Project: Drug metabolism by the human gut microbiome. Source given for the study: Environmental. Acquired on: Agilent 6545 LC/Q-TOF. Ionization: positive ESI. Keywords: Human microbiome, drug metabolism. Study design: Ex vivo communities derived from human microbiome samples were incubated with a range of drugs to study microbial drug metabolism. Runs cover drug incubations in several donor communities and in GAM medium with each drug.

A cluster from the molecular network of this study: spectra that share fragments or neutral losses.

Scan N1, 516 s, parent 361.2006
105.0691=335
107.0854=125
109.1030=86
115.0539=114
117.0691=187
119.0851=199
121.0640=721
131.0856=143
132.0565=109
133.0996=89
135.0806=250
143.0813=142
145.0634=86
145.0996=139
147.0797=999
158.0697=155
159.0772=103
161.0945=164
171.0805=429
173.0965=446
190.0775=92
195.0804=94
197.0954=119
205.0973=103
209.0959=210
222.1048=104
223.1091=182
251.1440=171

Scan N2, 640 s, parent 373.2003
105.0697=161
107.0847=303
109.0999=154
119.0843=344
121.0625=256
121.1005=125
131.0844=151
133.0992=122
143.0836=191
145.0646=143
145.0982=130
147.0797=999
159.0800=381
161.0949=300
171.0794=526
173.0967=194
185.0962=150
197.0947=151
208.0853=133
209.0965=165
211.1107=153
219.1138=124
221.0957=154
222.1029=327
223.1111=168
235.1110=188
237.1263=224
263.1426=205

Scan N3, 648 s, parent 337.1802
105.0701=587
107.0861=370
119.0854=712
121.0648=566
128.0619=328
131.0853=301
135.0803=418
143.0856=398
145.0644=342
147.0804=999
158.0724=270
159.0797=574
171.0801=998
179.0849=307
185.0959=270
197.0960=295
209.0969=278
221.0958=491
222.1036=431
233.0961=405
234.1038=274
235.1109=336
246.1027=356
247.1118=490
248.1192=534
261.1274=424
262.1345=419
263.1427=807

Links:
N2 - N1: 11.9996 (+C)
N2 - N3: 36.0201 (+H4O2)

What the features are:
N1: Formula C21H28O5, ion [M+H]+. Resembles prednisolone (CC12C=CC(=O)C=C1CCC1C2C(O)CC2(C)C1CCC2(O)C(=O)CO) but not peak for peak; possibly an isomer. The isomer Aldosterone (CC12CCC(=O)C=C1CCC1C2C(O)CC2(C=O)C(C(=O)CO)CCC12) fits about as well.
N2: C22H29O5+; most likely C22H28O5 as [M+H]+. No structure assigned. Likely class: Steroids and steroid derivatives.
N3: Ion formula probably C22H25O3+. This ion alone may not settle the call.
